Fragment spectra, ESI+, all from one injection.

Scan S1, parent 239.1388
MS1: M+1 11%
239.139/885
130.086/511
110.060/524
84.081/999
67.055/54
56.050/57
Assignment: Fragments: 130.086 C6H12NO2+, 110.060 C6H8NO+, 84.081 C5H10N+, 67.055 C5H7+, 56.050 C3H6N+. C12H19N2O3+; most likely C12H18N2O3 as [M+H]+. No structure assigned. (p = 0.95). Retention 11.2 min.
Chance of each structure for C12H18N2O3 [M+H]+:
2-amino-6-(2-methyl-4-oxopyridin-1-yl)hexanoic acid, Cc1cc(=O)ccn1CCCCC(N)C(=O)O: 0.08
NC(CCCCNc1ccc(O)cc1)C(=O)O (in silico): 0.03
not listed: 0.89

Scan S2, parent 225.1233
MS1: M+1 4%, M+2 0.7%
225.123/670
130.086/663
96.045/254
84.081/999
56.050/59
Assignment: Fragment formulas: 130.086 C6H12NO2+, 96.045 C5H6NO+, 84.081 C5H10N+. Composition C11H17N2O3+; not identified further. Likely class: Carboxylic acids and derivatives. (p = 1.00). Retention 11.4 min.
Chance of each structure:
2-amino-6-(3-hydroxypyridin-1-ium-1-yl)hexanoic acid, NC(CCCC[n+]1cccc(O)c1)C(=O)O as [M]+: 0.30
NC(CCCCn1ccc(=O)cc1)C(=O)O as [M+H]+ (in silico): 0.04
not listed: 0.66

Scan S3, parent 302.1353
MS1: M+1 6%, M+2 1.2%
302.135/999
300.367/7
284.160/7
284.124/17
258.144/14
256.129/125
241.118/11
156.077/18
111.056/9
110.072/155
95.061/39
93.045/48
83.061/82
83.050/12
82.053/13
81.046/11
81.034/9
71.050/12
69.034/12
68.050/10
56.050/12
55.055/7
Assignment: Fragments: 256.129 C11H18N3O4+, 110.072 C5H8N3+, 93.045 C5H5N2+, 83.061 C4H7N2+. C12H20N3O6+; most likely C12H19N3O6 as [M+H]+. No structure assigned. Likely class: Carboxylic acids and derivatives. (p = 0.95). Retention 11.4 min.

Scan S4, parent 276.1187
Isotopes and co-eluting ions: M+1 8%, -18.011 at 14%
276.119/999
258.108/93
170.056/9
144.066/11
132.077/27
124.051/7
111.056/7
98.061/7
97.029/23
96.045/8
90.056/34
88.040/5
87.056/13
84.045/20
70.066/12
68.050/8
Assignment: Assigned ions: 258.108 C10H16N3O5+, 90.056 C3H8NO2+. Tentative composition C10H18N3O6+. (p = 0.59). Retention 11.6 min.

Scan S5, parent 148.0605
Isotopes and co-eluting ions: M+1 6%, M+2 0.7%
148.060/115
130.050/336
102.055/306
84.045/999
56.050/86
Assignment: Losses: H2O (water) to 130.050, CH2O2 (formic acid (or H2O + CO)) to 102.055. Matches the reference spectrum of glutamic acid. Formula C5H9NO4, ion [M+H]+, structure NC(CCC(=O)O)C(=O)O. Retention 11.7 min.

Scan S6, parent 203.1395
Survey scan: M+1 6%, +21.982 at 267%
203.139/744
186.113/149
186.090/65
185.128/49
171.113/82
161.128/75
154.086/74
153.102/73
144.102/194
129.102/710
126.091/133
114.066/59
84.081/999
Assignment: Peaks explained: 144.102 C7H14NO2+, 129.102 C6H13N2O+, 84.081 C5H10N+. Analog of N-alpha-acetyllysine (CC(O)=NC(CCCCN)C(=O)O); mass difference +14.0157, +CH2. So [M+H]+ of C9H18N2O3. Reads as one more CH2 (methylated form or homolog). The scaffold is a hypothesis. Retention 11.8 min.

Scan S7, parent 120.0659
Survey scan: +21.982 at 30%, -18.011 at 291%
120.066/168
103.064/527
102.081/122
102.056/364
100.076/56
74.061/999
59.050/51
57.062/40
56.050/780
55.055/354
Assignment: Assigned ions: 102.056 C4H8NO2+, 74.061 C3H8NO+, 59.050 C3H7O+, 56.050 C3H6N+. C4H10NO3+; most likely C4H9NO3 as [M+H]+. No structure assigned. Likely class: Carboxylic acids and derivatives. (p = 0.95). Retention 11.9 min.

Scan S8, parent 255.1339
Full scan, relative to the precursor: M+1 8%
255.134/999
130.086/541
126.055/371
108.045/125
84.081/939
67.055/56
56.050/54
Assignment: Assigned ions: 130.086 C6H12NO2+, 84.081 C5H10N+. C12H19N2O4+; most likely C12H18N2O4 as [M+H]+. No structure assigned. (p = 0.73). Retention 11.9 min.
Chance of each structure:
NC(CCCC[n+]1cc(O)cc(CO)c1)C(=O)O as [M]+: 0.12
Pyridosine, Cc1cc(=O)c(O)cn1CCCCC(N)C(=O)O as [M+H]+: 0.10
Cc1c(O)c(=O)ccn1CCCCC(N)C(=O)O as [M+H]+: 0.04
not listed: 0.74

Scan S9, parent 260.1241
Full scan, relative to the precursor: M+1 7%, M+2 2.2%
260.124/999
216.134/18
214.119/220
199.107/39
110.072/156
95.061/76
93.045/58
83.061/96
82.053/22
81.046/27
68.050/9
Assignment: Fragments: 214.119 C9H16N3O3+, 110.072 C5H8N3+. C10H18N3O5+; most likely C10H17N3O5 as [M+H]+. No structure assigned. Likely class: Carboxylic acids and derivatives. (p = 0.88). Retention 12.1 min.

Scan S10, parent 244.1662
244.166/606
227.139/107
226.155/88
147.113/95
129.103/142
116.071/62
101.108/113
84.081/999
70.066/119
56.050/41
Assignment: Main product ions: 129.103 C6H13N2O+, 84.081 C5H10N+, 70.066 C4H8N+. Level 3: C11H21N3O3 | [M+H]+ | Lysylproline or isomer | NCCCCC(N)C(=O)N1CCCC1C(=O)O. (Organic acids and derivatives > Carboxylic acids and derivatives). Retention 12.2 min.

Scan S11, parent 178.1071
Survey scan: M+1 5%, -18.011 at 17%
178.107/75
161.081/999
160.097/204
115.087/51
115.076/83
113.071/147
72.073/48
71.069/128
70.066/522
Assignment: Assigned ions: 161.081 C7H13O4+, 70.066 C4H8N+. C7H16NO4+; most likely C7H15NO4 as [M+H]+. No structure assigned. (p = 0.78). Retention 12.2 min.

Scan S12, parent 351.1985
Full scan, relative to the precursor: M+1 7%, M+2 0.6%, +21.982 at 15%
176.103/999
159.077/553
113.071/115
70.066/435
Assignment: Peaks explained: 176.103 C6H14N3O3+, 159.077 C6H11N2O3+. Composition C12H27N6O6+; not identified further. Likely class: Carboxylic acids and derivatives. (p = 1.00). Retention 12.3 min.

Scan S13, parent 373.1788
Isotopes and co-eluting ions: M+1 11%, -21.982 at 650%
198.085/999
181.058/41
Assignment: Composition C12H26N6NaO6+; not identified further. Likely class: Carboxylic acids and derivatives. (p = 0.96). Retention 12.3 min.

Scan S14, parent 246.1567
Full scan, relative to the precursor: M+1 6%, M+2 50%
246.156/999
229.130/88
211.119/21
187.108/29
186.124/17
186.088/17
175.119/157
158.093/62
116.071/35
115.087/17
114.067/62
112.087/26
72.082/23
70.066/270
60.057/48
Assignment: Fragments: 229.130 C9H17N4O3+, 175.119 C6H15N4O2+, 158.093 C6H12N3O2+, 116.071 C5H10NO2+, 114.067 C4H8N3O+, 70.066 C4H8N+. Level 3: related to the [M+H]+ ion of 2-(2-amino-5-carbamimidamidopentanamido)-3-methylpentanoic acid, CCC(C)C(NC(=O)C(N)CCCN=C(N)N)C(=O)O, with -C3H6 (-42.0470 Da). So [M+H]+ of C9H19N5O3. The formula is firmer than the structure. Retention 12.4 min.

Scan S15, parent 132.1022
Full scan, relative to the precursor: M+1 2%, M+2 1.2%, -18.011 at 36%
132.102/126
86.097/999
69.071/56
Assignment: Peaks explained: 86.097 C5H12N+, 69.071 C5H9+. C6H14NO2+; most likely C6H13NO2 as [M+H]+. No structure assigned. Likely class: Carboxylic acids and derivatives. (p = 0.95). Retention 12.4 min.
Chance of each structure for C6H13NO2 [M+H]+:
Norleucine, CCCCC(N)C(=O)O: 0.30
Leucine, CC(C)CC(N)C(=O)O: 0.12
not listed: 0.58

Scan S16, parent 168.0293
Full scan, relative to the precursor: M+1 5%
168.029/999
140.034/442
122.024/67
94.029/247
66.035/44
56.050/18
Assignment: Neutral losses: CO (carbon monoxide) to 140.034, CH2O2 (formic acid (or H2O + CO)) to 122.024. 2,6-Pyridinedicarboxylic acid, C7H5NO4, [M+H]+, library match (level 2). SMILES O=C(O)c1cccc(C(=O)O)n1. Class: Organoheterocyclic compounds > Pyridines and derivatives. Retention 12.4 min.

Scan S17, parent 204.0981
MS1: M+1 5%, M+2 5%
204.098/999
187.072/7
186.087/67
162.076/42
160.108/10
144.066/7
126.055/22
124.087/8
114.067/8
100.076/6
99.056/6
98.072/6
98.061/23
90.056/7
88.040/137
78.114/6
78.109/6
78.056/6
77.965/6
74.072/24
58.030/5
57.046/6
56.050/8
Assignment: Fragments: 186.087 C7H12N3O3+, 162.076 C6H12NO4+, 160.108 C6H14N3O2+, 126.055 C6H8NO2+, 98.061 C5H8NO+, 88.040 C3H6NO2+. C7H14N3O4+; most likely C7H13N3O4 as [M+H]+. No structure assigned. Likely class: Carboxylic acids and derivatives. (p = 0.81). Retention 12.4 min.
Chance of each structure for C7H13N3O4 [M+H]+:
CN(C(=N)N)C(CCC(=O)O)C(=O)O (in silico): 0.18
not listed: 0.82

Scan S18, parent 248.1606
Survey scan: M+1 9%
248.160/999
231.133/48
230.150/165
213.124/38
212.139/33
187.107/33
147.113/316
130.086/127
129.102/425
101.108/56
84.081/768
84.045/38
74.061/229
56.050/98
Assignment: Assigned ions: 230.150 C10H20N3O3+, 147.113 C6H15N2O2+, 130.086 C6H12NO2+, 129.102 C6H13N2O+, 84.081 C5H10N+, 56.050 C3H6N+. Level 3: related to the [M+H]+ ion of Lysyl-serine, NCCCCC(N)C(=O)NC(CO)C(=O)O, with +CH2 (+14.0157 Da). That gives C10H21N3O4 ([M+H]+). The scaffold is a hypothesis. Retention 12.4 min.

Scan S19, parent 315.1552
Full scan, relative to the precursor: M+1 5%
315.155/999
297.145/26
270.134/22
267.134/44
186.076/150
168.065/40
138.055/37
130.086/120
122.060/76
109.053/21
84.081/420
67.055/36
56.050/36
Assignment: Assigned ions: 186.076 C8H12NO4+, 84.081 C5H10N+. Composition C14H23N2O6+; not identified further. Likely class: Carboxylic acids and derivatives. (p = 0.98). Retention 12.7 min.

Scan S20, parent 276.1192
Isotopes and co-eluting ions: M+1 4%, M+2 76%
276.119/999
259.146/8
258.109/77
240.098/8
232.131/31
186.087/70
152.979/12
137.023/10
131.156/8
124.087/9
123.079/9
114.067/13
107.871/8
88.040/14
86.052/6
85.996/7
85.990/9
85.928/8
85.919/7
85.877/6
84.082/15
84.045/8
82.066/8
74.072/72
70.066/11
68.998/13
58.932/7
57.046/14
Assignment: Assigned ions: 258.109 C10H16N3O5+, 232.131 C9H18N3O4+, 186.087 C7H12N3O3+. Composition C10H18N3O6+; not identified further. (p = 0.94). Retention 13.1 min.

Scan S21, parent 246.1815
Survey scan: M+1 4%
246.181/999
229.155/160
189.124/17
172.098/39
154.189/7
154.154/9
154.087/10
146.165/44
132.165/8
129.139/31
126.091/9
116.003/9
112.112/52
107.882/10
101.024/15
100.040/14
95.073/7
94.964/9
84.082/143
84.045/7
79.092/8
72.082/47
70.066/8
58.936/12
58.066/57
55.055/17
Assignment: Peaks explained: 229.155 C11H21N2O3+, 84.082 C5H10N+, 58.066 C3H8N+. Level 3: related to the [M+H]+ ion of N8-Acetylspermidine, CC(=O)NCCCCNCCCN, with +C2H2O2 (+58.0055 Da). Ion C11H24N3O3+, neutral C11H23N3O3. Treat the relationship as a lead only. Retention 13.6 min.

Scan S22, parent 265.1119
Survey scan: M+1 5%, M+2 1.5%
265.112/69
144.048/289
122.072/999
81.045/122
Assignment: Assigned ions: 144.048 C6H10NOS+, 122.072 C6H8N3+, 81.045 C4H5N2+. C12H17N4OS, seen as [M]+. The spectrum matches Thiamine, c1nc(C)[nH]c(=N)c1C[n+]1csc(CCO)c1C (MSI level 2). Isomers are not excluded. Retention 15.9 min.

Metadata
Species: Homo sapiens
Instrument: Thermo Q Exactive HF hybrid Orbitrap
Material: feces
Clinical group: not peanut allergic (tolerant)
Run details: allergic infant: Tolerant 8 yrs; chromatography: HILIC; SeQuant ZIC-pHILIC (150 x 2.1 mm,5um)
Project: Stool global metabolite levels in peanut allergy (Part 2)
